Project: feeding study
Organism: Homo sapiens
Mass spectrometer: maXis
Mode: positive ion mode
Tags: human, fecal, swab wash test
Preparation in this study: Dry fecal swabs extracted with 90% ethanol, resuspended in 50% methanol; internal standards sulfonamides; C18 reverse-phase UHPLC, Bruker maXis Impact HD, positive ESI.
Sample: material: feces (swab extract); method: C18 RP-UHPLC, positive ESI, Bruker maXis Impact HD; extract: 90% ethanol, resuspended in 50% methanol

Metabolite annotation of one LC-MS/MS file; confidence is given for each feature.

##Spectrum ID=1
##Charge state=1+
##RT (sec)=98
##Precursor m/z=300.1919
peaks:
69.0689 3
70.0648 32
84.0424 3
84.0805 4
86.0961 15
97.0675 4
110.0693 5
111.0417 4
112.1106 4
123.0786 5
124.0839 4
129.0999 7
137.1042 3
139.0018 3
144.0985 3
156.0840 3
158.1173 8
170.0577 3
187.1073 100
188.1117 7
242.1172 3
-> Ion C14H26N3O4+, likely [M+H]+ of C14H25N3O4; structure open.
Structure candidates for C14H25N3O4 [M+H]+, most likely first: Ile-Pro-Ala, CCC(C)C(N)C(=O)N1CCCC1C(=O)NC(C)C(=O)O (6%); Leu-Pro-Ala, CC(C)CC(N)C(=O)N1CCCC1C(=O)NC(C)C(=O)O (4%); not listed (90%)
Peak assignments: 70.0648 C4H8N+; 84.0805 C5H10N+; 86.0961 C5H12N+; 110.0693 C5H8N3+ loss of C9H18O4; 129.0999 C6H13N2O+ loss of C8H13NO3; 158.1173 C8H16NO2+ loss of C6H10N2O2; 187.1073 C8H15N2O3+ loss of C6H11NO

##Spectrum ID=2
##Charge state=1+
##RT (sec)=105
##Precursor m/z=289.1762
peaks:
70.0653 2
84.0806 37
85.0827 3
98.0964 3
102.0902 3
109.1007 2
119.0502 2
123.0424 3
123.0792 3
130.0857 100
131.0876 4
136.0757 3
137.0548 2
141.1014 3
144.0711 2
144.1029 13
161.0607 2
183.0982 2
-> Ion C13H25N2O5+, likely [M+H]+ of C13H24N2O5; structure open. Class: Carboxylic acids and derivatives.
Peak assignments: 84.0806 C5H10N+; 130.0857 C6H12NO2+ loss of C7H13NO3; 144.1029 C7H14NO2+ loss of C6H11NO3

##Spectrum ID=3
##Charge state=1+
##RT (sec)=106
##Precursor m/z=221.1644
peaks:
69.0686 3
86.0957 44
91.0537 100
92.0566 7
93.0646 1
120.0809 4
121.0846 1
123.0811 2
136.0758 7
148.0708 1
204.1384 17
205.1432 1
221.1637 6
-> Ion C13H21N2O+, likely [M+H]+ of C13H20N2O; structure open. Class: Benzene and substituted derivatives.
Structure candidates for C13H20N2O [M+H]+, most likely first: N-(5-aminopentyl)-2-phenylacetamide, NCCCCCNC(=O)Cc1ccccc1 (in silico) (22%); not listed (78%)
Peak assignments: 86.0957 C5H12N+ loss of C8H9NO; 91.0537 C7H7+ loss of C6H14N2O; 120.0809 C8H10N+ loss of C5H11NO; 136.0758 C8H10NO+ loss of C5H11N; 204.1384 C13H18NO+ loss of NH3; 221.1637 precursor

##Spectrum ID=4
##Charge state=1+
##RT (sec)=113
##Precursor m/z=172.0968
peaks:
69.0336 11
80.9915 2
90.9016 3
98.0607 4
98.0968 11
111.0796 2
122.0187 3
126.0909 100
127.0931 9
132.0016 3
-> Ion C8H14NO3+, likely [M+H]+ of C8H13NO3; structure open. Class: Carboxylic acids and derivatives.
Peak assignments: 69.0336 C4H5O+ loss of C4H9NO2; 98.0607 C5H8NO+ loss of C3H6O2; 98.0968 C6H12N+ loss of C2H2O3; 126.0909 C7H12NO+ loss of CH2O2

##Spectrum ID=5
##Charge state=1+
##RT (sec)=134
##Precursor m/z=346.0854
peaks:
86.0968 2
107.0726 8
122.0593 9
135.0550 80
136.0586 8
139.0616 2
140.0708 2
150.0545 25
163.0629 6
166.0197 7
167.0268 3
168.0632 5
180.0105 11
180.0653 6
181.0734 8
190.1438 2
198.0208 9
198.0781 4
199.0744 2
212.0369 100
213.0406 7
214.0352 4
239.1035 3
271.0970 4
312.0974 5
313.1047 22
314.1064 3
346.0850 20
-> Ion C16H16N3O4S+, likely [M+H]+ of C16H15N3O4S; structure open. Class: Benzimidazoles.
Structure candidates for C16H15N3O4S [M+H]+, most likely first: COc1c(C(=O)O)cnc(CSc2nc3ccc(O)cc3[nH]2)c1C (in silico) (19%); not listed (81%)
Peak assignments: 122.0593 C7H8NO+; 135.0550 C7H7N2O+; 150.0545 C8H8NO2+ loss of C8H8N2O2S; 168.0632 C8H10NO3+ loss of C8H6N2OS; 180.0105 C8H6NO2S+ loss of C8H10N2O2; 180.0653 C9H10NO3+ loss of C7H6N2OS; 198.0208 C8H8NO3S+ loss of C8H8N2O; 212.0369 C9H10NO3S+ loss of C7H6N2O; 312.0974 C16H14N3O4+ loss of H2S; 346.0850 precursor

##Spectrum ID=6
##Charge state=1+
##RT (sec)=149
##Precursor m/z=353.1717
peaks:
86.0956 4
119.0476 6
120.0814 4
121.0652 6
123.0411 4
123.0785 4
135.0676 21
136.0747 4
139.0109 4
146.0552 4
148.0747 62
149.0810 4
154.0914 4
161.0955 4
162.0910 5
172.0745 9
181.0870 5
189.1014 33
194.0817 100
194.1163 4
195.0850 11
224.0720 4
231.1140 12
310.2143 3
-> Ion C17H25N2O6+, likely [M+H]+ of C17H24N2O6; structure open. Class: Carboxylic acids and derivatives.
Structure candidates for C17H24N2O6 [M+H]+, most likely first: CC(C)CC(NC(=O)C(Cc1ccc(O)cc1)NCC(=O)O)C(=O)O (in silico) (17%); CC(C)CC(NC(=O)CNC(Cc1ccc(O)cc1)C(=O)O)C(=O)O (in silico) (5%); not listed (78%)
Peak assignments: 86.0956 C5H12N+; 119.0476 C8H7O+; 121.0652 C8H9O+; 123.0411 C2H7N2O4+; 136.0747 C8H10NO+; 148.0747 C9H10NO+; 162.0910 C10H12NO+ loss of C7H13NO5; 172.0745 C11H10NO+ loss of C6H15NO5; 181.0870 C10H13O3+ loss of C7H12N2O3; 189.1014 C11H13N2O+ loss of C6H12O5; 194.0817 C10H12NO3+ loss of C7H13NO3; 231.1140 C13H15N2O2+ loss of C4H10O4

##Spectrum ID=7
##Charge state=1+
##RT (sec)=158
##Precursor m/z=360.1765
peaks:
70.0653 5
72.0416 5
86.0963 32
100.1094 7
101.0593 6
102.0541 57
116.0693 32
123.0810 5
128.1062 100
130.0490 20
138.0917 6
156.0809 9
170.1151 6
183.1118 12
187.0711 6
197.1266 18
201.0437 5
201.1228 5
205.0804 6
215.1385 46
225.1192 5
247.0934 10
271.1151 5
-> Ion C15H26N3O7+, likely [M+H]+ of C15H25N3O7; structure open.
Peak assignments: 70.0653 C4H8N+; 86.0963 C5H12N+; 101.0593 C5H9O2+; 102.0541 C4H8NO2+; 116.0693 C5H10NO2+; 123.0810 C8H11O+; 128.1062 C7H14NO+; 130.0490 C5H8NO3+; 138.0917 C8H12NO+; 156.0809 C11H10N+; 170.1151 C9H16NO2+ loss of C6H10N2O5; 183.1118 C9H15N2O2+ loss of C6H11NO5; 187.0711 C7H11N2O4+ loss of C8H15NO3; 197.1266 C10H17N2O2+ loss of C5H9NO5; 201.1228 C9H17N2O3+ loss of C6H9NO4; 205.0804 C7H13N2O5+ loss of C8H13NO2; 215.1385 C10H19N2O3+ loss of C5H7NO4; 271.1151 C13H19O6+ loss of C2H7N3O

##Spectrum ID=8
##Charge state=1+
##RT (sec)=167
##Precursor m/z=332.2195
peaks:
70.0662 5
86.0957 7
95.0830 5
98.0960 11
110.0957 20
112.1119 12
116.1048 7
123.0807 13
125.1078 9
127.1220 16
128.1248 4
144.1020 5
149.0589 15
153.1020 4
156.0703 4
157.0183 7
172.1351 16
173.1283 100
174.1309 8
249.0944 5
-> Ion C15H30N3O5+, likely [M+H]+ of C15H29N3O5; structure open. Class: Carboxylic acids and derivatives.
Peak assignments: 70.0662 C4H8N+; 86.0957 C5H12N+; 98.0960 C6H12N+; 110.0957 C7H12N+; 112.1119 C7H14N+; 116.1048 C6H14NO+; 123.0807 C8H11O+; 125.1078 C7H13N2+; 127.1220 C7H15N2+; 144.1020 C7H14NO2+ loss of C8H16N2O3; 149.0589 C9H9O2+ loss of C6H21N3O3; 153.1020 C8H13N2O+ loss of C7H17NO4; 173.1283 C8H17N2O2+ loss of C7H13NO3

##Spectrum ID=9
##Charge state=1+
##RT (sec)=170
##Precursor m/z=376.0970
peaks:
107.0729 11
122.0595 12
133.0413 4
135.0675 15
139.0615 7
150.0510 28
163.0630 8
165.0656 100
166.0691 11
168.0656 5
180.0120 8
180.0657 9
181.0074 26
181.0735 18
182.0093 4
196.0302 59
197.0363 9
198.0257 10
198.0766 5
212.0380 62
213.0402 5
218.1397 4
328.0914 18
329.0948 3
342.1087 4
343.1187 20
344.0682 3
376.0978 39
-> Ion C17H18N3O5S+, likely [M+H]+ of C17H17N3O5S; structure open. Class: Benzimidazoles.
Peak assignments: 122.0595 C7H8NO+; 150.0510 C3H8N3O4+; 165.0656 C8H9N2O2+; 168.0656 C8H10NO3+; 180.0120 C8H6NO2S+ loss of C9H12N2O3; 180.0657 C9H10NO3+ loss of C8H8N2O2S; 181.0074 C7H5N2O2S+ loss of C10H13NO3; 181.0735 C12H9N2+ loss of C5H9NO5S; 212.0380 C9H10NO3S+ loss of C8H8N2O2; 328.0914 C16H14N3O5+ loss of CH4S; 342.1087 C17H16N3O5+ loss of H2S; 376.0978 precursor

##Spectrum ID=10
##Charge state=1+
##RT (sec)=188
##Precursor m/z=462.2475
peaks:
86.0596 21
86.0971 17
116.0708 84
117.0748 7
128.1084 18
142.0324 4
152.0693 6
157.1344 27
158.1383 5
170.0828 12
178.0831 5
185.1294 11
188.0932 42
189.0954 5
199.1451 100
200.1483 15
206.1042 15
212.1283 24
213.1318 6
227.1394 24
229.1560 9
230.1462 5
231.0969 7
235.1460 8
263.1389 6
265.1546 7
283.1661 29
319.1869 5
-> Ion C20H36N3O9+, likely [M+H]+ of C20H35N3O9; structure open. Class: Carboxylic acids and derivatives.
Peak assignments: 86.0596 C4H8NO+; 86.0971 C5H12N+; 116.0708 C5H10NO2+; 142.0324 C2H8NO6+; 152.0693 C8H10NO2+; 157.1344 C8H17N2O+; 185.1294 C9H17N2O2+; 212.1283 C11H18NO3+; 231.0969 C9H15N2O5+; 235.1460 C18H19+

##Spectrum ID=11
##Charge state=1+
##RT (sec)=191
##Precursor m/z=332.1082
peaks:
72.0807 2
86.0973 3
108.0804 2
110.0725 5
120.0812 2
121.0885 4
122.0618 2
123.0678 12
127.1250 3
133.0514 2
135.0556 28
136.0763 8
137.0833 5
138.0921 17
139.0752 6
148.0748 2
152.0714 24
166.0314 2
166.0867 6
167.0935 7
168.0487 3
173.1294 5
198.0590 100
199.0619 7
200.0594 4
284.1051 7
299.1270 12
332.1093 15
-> Ion C16H18N3O3S+, likely [M+H]+ of C16H17N3O3S; structure open. Class: Benzimidazoles.
Structure candidates for C16H17N3O3S [M+H]+, most likely first: COc1c(CO)cnc(CSc2nc3ccc(O)cc3[nH]2)c1C (in silico) (15%); COc1c(C)cnc(CSc2nc3ccc(O)cc3[nH]2)c1OC (8%); not listed (77%)
Peak assignments: 135.0556 C7H7N2O+ loss of C9H11NO2S; 136.0763 C8H10NO+ loss of C8H8N2O2S; 138.0921 C8H12NO+ loss of C8H6N2O2S; 139.0752 C8H11O2+ loss of C8H7N3OS; 152.0714 C8H10NO2+ loss of C8H8N2OS; 166.0867 C9H12NO2+ loss of C7H6N2OS; 198.0590 C9H12NO2S+ loss of C7H6N2O

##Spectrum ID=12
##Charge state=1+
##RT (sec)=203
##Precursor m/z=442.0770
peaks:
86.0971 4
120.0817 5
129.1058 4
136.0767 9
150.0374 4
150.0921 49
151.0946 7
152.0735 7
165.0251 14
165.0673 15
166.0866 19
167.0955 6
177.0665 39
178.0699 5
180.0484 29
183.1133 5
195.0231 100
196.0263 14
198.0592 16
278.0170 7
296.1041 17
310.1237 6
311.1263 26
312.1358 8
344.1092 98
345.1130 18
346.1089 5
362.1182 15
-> Ion C17H20N3O7S2+, likely [M+H]+ of C17H19N3O7S2; structure open.
Structure candidates for C17H19N3O7S2 [M+H]+, most likely first: COc1ccc2nc(S(=O)Cc3ncc(COS(=O)(=O)O)c(OC)c3C)[nH]c2c1 (in silico) (11%); not listed (89%)
Peak assignments: 86.0971 C5H12N+; 120.0817 C8H10N+; 150.0921 C9H12NO+; 152.0735 C5H14NO2S+; 166.0866 C9H12NO2+; 183.1133 C9H15N2O2+; 362.1182 C17H20N3O4S+ loss of SO3
